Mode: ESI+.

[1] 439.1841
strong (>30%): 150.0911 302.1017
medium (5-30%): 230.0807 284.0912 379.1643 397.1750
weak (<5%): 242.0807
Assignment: The ion is C24H27N2O6+. Retention 708 s.
Annotated peaks: 150.0911 C9H12NO+; 230.0807 C13H12NO3+; 242.0807 C14H12NO3+ loss of C10H15NO3; 284.0912 C16H14NO4+ loss of C8H13NO2; 302.1017 C16H16NO5+ loss of C8H11NO; 379.1643 C22H23N2O4+ loss of C2H4O2; 397.1750 C22H25N2O5+ loss of C2H2O

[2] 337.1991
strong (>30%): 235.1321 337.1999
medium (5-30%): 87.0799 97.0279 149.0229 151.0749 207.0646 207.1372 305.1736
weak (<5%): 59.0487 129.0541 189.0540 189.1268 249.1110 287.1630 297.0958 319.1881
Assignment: The ion is C19H29O5+. Retention 714 s.
Annotated peaks: 59.0487 C3H7O+; 87.0799 C5H11O+; 97.0279 C5H5O2+; 129.0541 C6H9O3+; 149.0229 C8H5O3+ loss of C11H24O2; 151.0749 C9H11O2+ loss of C10H18O3; 189.1268 C13H17O+ loss of C6H12O4; 207.0646 C11H11O4+ loss of C8H18O; 207.1372 C13H19O2+ loss of C6H10O3; 235.1321 C14H19O3+ loss of C5H10O2; 249.1110 C14H17O4+ loss of C5H12O; 287.1630 C18H23O3+ loss of CH6O2; 305.1736 C18H25O4+ loss of CH4O; 337.1999 precursor

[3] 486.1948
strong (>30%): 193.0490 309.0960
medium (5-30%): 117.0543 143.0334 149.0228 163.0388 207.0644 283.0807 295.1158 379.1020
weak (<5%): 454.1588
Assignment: Likely formula C22H28O11 ([M+NH4]+, ion C22H32NO11+). Retention 696 s.
Annotated peaks: 117.0543 C5H9O3+; 143.0334 C6H7O4+; 149.0228 C8H5O3+; 163.0388 C9H7O3+; 193.0490 C10H9O4+; 207.0644 C11H11O4+; 283.0807 C13H15O7+; 295.1158 C15H19O6+ loss of C7H13NO5; 309.0960 C15H17O7+ loss of C7H15NO4

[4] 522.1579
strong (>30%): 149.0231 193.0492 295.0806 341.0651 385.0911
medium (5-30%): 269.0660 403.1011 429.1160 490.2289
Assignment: Likely formula C24H24O12 ([M+NH4]+, ion C24H28NO12+). Retention 685 s.
Annotated peaks: 149.0231 C8H5O3+; 193.0492 C10H9O4+; 295.0806 C14H15O7+; 341.0651 C18H13O7+ loss of C6H15NO5; 385.0911 C20H17O8+ loss of C4H11NO4; 403.1011 C20H19O9+ loss of C4H9NO3; 429.1160 C22H21O9+ loss of C2H7NO3

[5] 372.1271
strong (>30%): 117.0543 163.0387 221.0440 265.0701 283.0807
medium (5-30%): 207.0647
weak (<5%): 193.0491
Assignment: Likely formula C16H18O9 ([M+NH4]+, ion C16H22NO9+). Retention 721 s.
Annotated peaks: 117.0543 C5H9O3+; 163.0387 C9H7O3+; 193.0491 C10H9O4+ loss of C6H13NO5; 207.0647 C11H11O4+ loss of C5H11NO5; 221.0440 C11H9O5+ loss of C5H13NO4; 265.0701 C13H13O6+ loss of C3H9NO3; 283.0807 C13H15O7+ loss of C3H7NO2

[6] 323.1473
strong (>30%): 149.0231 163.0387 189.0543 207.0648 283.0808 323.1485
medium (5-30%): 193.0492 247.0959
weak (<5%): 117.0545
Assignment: The ion is C17H23O6+. Class: Benzene and substituted derivatives. Retention 702 s.
Annotated peaks: 117.0545 C5H9O3+; 149.0231 C8H5O3+ loss of C9H18O3; 163.0387 C9H7O3+ loss of C8H16O3; 189.0543 C11H9O3+ loss of C6H14O3; 193.0492 C10H9O4+ loss of C7H14O2; 207.0648 C11H11O4+ loss of C6H12O2; 247.0959 C14H15O4+ loss of C3H8O2; 323.1485 precursor

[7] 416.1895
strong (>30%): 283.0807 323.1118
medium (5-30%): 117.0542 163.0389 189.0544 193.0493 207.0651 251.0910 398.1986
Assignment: Likely formula C19H26O9 ([M+NH4]+, ion C19H30NO9+). Retention 683 s.
Annotated peaks: 117.0542 C5H9O3+; 163.0389 C9H7O3+; 189.0544 C11H9O3+; 193.0493 C10H9O4+; 207.0651 C11H11O4+; 251.0910 C13H15O5+ loss of C6H15NO4; 283.0807 C13H15O7+ loss of C6H15NO2; 323.1118 C16H19O7+ loss of C3H11NO2

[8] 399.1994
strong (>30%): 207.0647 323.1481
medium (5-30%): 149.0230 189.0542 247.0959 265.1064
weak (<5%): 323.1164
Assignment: Likely formula C20H30O8 ([M+H]+, ion C20H31O8+). Class: Benzene and substituted derivatives. Retention 697 s.
Annotated peaks: 149.0230 C8H5O3+; 189.0542 C11H9O3+; 207.0647 C11H11O4+ loss of C9H20O4; 265.1064 C14H17O5+ loss of C6H14O3; 323.1481 C17H23O6+ loss of C3H8O2
Chance of each structure for C20H30O8 [M+H]+: bis[2-(2-hydroxypropoxy)propyl] benzene-1,4-dicarboxylate, CC(O)COC(C)COC(=O)c1ccc(C(=O)OCC(C)OCC(C)O)cc1 (31%); CC(O)COCC(C)OC(=O)c1ccc(C(=O)OC(C)COCC(C)O)cc1 (12%); bis[3-(3-hydroxypropoxy)propyl] benzene-1,4-dicarboxylate, O=C(OCCCOCCCO)c1ccc(C(=O)OCCCOCCCO)cc1 (4%); something else (53%)

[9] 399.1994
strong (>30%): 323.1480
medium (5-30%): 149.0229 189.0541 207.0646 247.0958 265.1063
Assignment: Likely formula C20H30O8 ([M+H]+, ion C20H31O8+). Retention 695 s.
Annotated peaks: 149.0229 C8H5O3+; 189.0541 C11H9O3+; 207.0646 C11H11O4+ loss of C9H20O4; 265.1063 C14H17O5+ loss of C6H14O3; 323.1480 C17H23O6+ loss of C3H8O2
Chance of each structure for C20H30O8 [M+H]+: bis[2-(2-hydroxypropoxy)propyl] benzene-1,4-dicarboxylate, CC(O)COC(C)COC(=O)c1ccc(C(=O)OCC(C)OCC(C)O)cc1 (31%); CC(O)COCC(C)OC(=O)c1ccc(C(=O)OC(C)COCC(C)O)cc1 (12%); bis[3-(3-hydroxypropoxy)propyl] benzene-1,4-dicarboxylate, O=C(OCCCOCCCO)c1ccc(C(=O)OCCCOCCCO)cc1 (4%); something else (53%)

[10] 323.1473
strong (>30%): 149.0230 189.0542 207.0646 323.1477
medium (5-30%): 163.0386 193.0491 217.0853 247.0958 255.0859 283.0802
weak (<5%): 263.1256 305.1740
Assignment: The ion is C17H23O6+. Class: Benzene and substituted derivatives. Retention 689 s.
Annotated peaks: 149.0230 C8H5O3+ loss of C9H18O3; 163.0386 C9H7O3+ loss of C8H16O3; 189.0542 C11H9O3+ loss of C6H14O3; 193.0491 C10H9O4+ loss of C7H14O2; 207.0646 C11H11O4+ loss of C6H12O2; 217.0853 C13H13O3+ loss of C4H10O3; 247.0958 C14H15O4+ loss of C3H8O2; 255.0859 C12H15O6+ loss of C5H8; 323.1477 precursor

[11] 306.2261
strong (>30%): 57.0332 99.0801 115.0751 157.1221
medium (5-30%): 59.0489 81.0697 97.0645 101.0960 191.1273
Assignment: Likely formula C15H28O5 ([M+NH4]+, ion C15H32NO5+). Retention 703 s.
Annotated peaks: 57.0332 C3H5O+; 59.0489 C3H7O+; 81.0697 C6H9+; 97.0645 C6H9O+; 99.0801 C6H11O+; 101.0960 C6H13O+; 115.0751 C6H11O2+ loss of C9H21NO3; 157.1221 C9H17O2+ loss of C6H15NO3; 191.1273 C9H19O4+ loss of C6H13NO
Chance of each structure for C15H28O5 [M+NH4]+: C=CCOCC(C)OCC(C)OCC(C)OCC1CO1 (in silico) (9%); C=CCOC(C)COC(C)COC(C)COCC1CO1 (4%); something else (87%)

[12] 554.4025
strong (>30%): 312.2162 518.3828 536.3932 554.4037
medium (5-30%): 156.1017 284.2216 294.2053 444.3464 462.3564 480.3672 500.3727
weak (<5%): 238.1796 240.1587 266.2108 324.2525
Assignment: Likely formula C31H55NO7 ([M+H]+, ion C31H56NO7+). Retention 722 s.
Annotated peaks: 156.1017 C8H14NO2+; 238.1796 C14H24NO2+; 240.1587 C13H22NO3+; 266.2108 C16H28NO2+; 284.2216 C16H30NO3+; 294.2053 C17H28NO3+; 312.2162 C17H30NO4+; 324.2525 C19H34NO3+; 444.3464 C28H46NO3+ loss of C3H10O4; 462.3564 C28H48NO4+ loss of C3H8O3; 480.3672 C28H50NO5+ loss of C3H6O2; 500.3727 C31H50NO4+ loss of 3 H2O; 518.3828 C31H52NO5+ loss of 2 H2O; 536.3932 C31H54NO6+ loss of H2O; 554.4037 precursor

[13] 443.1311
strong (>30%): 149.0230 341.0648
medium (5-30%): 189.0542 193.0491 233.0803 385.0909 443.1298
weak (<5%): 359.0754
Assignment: Best ion formula, uncertain: C23H23O9+. Retention 710 s.
Annotated peaks: 149.0230 C8H5O3+; 189.0542 C11H9O3+; 193.0491 C10H9O4+; 233.0803 C13H13O4+; 341.0648 C18H13O7+ loss of C5H10O2; 359.0754 C18H15O8+ loss of C5H8O; 385.0909 C20H17O8+ loss of C3H6O; 443.1298 precursor

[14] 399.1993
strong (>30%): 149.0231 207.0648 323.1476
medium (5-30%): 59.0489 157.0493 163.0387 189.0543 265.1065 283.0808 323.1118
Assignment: Likely formula C20H30O8 ([M+H]+, ion C20H31O8+). Retention 684 s.
Annotated peaks: 59.0489 C3H7O+; 149.0231 C8H5O3+; 157.0493 C7H9O4+; 163.0387 C9H7O3+; 189.0543 C11H9O3+; 207.0648 C11H11O4+ loss of C9H20O4; 265.1065 C14H17O5+ loss of C6H14O3; 283.0808 C13H15O7+ loss of C7H16O; 323.1476 C17H23O6+ loss of C3H8O2
Chance of each structure for C20H30O8 [M+H]+: bis[2-(2-hydroxypropoxy)propyl] benzene-1,4-dicarboxylate, CC(O)COC(C)COC(=O)c1ccc(C(=O)OCC(C)OCC(C)O)cc1 (31%); CC(O)COCC(C)OC(=O)c1ccc(C(=O)OC(C)COCC(C)O)cc1 (12%); bis[3-(3-hydroxypropoxy)propyl] benzene-1,4-dicarboxylate, O=C(OCCCOCCCO)c1ccc(C(=O)OCCCOCCCO)cc1 (4%); something else (53%)

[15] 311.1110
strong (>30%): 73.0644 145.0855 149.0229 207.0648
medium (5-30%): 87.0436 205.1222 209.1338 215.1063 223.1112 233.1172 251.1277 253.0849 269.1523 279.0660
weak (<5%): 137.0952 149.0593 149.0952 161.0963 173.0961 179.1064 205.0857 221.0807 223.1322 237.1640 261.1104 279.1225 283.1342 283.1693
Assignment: Likely formula C15H18O7 ([M+H]+, ion C15H19O7+). Class: Benzene and substituted derivatives. Retention 686 s.
Annotated peaks: 73.0644 C4H9O+; 87.0436 C4H7O2+; 137.0952 C9H13O+ loss of C6H6O6; 145.0855 C7H13O3+ loss of C8H6O4; 149.0229 C8H5O3+ loss of C7H14O4; 149.0593 C9H9O2+ loss of C6H10O5; 149.0952 C10H13O+ loss of C5H6O6; 161.0963 C11H13O+ loss of C4H6O6; 173.0961 C12H13O+ loss of C3H6O6; 179.1064 C11H15O2+ loss of C4H4O5; 205.0857 C12H13O3+ loss of C3H6O4; 205.1222 C13H17O2+ loss of C2H2O5; 207.0648 C11H11O4+ loss of C4H8O3; 215.1063 C14H15O2+ loss of CH4O5; 221.0807 C12H13O4+ loss of C3H6O3; 223.1322 C13H19O3+ loss of C2O4; 233.1172 C14H17O3+ loss of CH2O4

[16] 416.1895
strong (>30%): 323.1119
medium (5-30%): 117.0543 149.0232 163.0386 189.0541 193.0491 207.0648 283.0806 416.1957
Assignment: Likely formula C19H26O9 ([M+NH4]+, ion C19H30NO9+). Class: Benzene and substituted derivatives. Retention 701 s.
Annotated peaks: 117.0543 C5H9O3+; 149.0232 C8H5O3+; 163.0386 C9H7O3+; 189.0541 C11H9O3+; 193.0491 C10H9O4+; 207.0648 C11H11O4+; 283.0806 C13H15O7+ loss of C6H15NO2; 323.1119 C16H19O7+ loss of C3H11NO2

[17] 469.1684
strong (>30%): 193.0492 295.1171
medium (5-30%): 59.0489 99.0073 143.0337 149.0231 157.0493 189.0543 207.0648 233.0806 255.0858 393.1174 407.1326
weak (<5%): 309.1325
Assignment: The ion is C22H29O11+. Retention 696 s.
Annotated peaks: 59.0489 C3H7O+; 99.0073 C4H3O3+; 143.0337 C6H7O4+; 149.0231 C8H5O3+; 157.0493 C7H9O4+; 189.0543 C11H9O3+; 193.0492 C10H9O4+; 207.0648 C11H11O4+; 233.0806 C13H13O4+; 255.0858 C12H15O6+; 295.1171 C15H19O6+ loss of C7H10O5; 309.1325 C16H21O6+ loss of C6H8O5; 393.1174 C19H21O9+ loss of C3H8O2; 407.1326 C20H23O9+ loss of C2H6O2

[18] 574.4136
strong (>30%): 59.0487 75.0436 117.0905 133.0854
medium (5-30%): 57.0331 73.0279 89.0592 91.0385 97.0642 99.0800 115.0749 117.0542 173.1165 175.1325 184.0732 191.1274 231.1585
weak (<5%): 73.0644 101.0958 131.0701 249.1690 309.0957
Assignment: Likely formula C27H56O11 ([M+NH4]+, ion C27H60NO11+). Retention 705 s.
Annotated peaks: 57.0331 C3H5O+; 59.0487 C3H7O+; 73.0279 C3H5O2+; 73.0644 C4H9O+; 75.0436 C3H7O2+; 89.0592 C4H9O2+; 91.0385 C3H7O3+; 97.0642 C6H9O+; 99.0800 C6H11O+; 101.0958 C6H13O+; 115.0749 C6H11O2+; 117.0542 C5H9O3+; 117.0905 C6H13O2+; 131.0701 C6H11O3+; 133.0854 C6H13O3+; 173.1165 C9H17O3+; 175.1325 C9H19O3+; 191.1274 C9H19O4+; 231.1585 C12H23O4+; 249.1690 C12H25O5+

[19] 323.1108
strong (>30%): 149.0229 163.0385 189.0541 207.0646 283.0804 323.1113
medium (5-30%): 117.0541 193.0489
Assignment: Best ion formula, uncertain: C16H19O7+. Retention 715 s.
Annotated peaks: 117.0541 C5H9O3+; 149.0229 C8H5O3+ loss of C8H14O4; 163.0385 C9H7O3+ loss of C7H12O4; 189.0541 C11H9O3+ loss of C5H10O4; 193.0489 C10H9O4+ loss of C6H10O3; 207.0646 C11H11O4+ loss of C5H8O3; 283.0804 C13H15O7+ loss of C3H4; 323.1113 precursor

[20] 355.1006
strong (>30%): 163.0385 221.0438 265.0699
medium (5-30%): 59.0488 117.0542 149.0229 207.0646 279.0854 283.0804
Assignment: The ion is C16H19O9+. Retention 723 s.
Annotated peaks: 59.0488 C3H7O+; 117.0542 C5H9O3+; 149.0229 C8H5O3+; 163.0385 C9H7O3+ loss of C7H12O6; 207.0646 C11H11O4+ loss of C5H8O5; 221.0438 C11H9O5+ loss of C5H10O4; 265.0699 C13H13O6+ loss of C3H6O3; 279.0854 C14H15O6+ loss of C2H4O3; 283.0804 C13H15O7+ loss of C3H4O2

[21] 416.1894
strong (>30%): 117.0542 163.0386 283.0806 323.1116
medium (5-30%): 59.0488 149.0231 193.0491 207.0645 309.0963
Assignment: Likely formula C19H26O9 ([M+NH4]+, ion C19H30NO9+). Class: Benzene and substituted derivatives. Retention 713 s.
Annotated peaks: 59.0488 C3H7O+; 117.0542 C5H9O3+; 149.0231 C8H5O3+; 163.0386 C9H7O3+; 193.0491 C10H9O4+; 207.0645 C11H11O4+; 283.0806 C13H15O7+ loss of C6H15NO2; 323.1116 C16H19O7+ loss of C3H11NO2

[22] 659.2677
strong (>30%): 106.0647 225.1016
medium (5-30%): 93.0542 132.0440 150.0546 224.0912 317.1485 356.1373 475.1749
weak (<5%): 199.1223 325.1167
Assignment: Likely formula C35H38N4O9 ([M+H]+, ion C35H39N4O9+). Class: Benzene and substituted derivatives. Retention 715 s.
Annotated peaks: 93.0542 C3H9O3+; 106.0647 C7H8N+; 132.0440 C8H6NO+; 150.0546 C8H8NO2+; 199.1223 C13H15N2+; 224.0912 C11H14NO4+; 225.1016 C14H13N2O+; 317.1485 C17H21N2O4+; 325.1167 C18H17N2O4+; 356.1373 C22H18N3O2+; 475.1749 C28H27O7+ loss of C7H12N4O2
Chance of each structure for C35H38N4O9 [M+H]+: O=C(Nc1ccc(Cc2ccc(NC(=O)OCC(O)CO)cc2)cc1)Nc1ccc(Cc2ccc(NC(=O)OCC(O)CO)cc2)cc1 (in silico) (20%); something else (80%)

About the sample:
Source given for the study: environmental samples
Acquired on: LTQ Orbitrap Elite
Preparation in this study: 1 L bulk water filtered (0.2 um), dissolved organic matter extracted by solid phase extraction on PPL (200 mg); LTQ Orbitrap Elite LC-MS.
Material: bulk seawater dissolved organic matter
Extract: solid phase extraction, PPL 200 mg
Dataset: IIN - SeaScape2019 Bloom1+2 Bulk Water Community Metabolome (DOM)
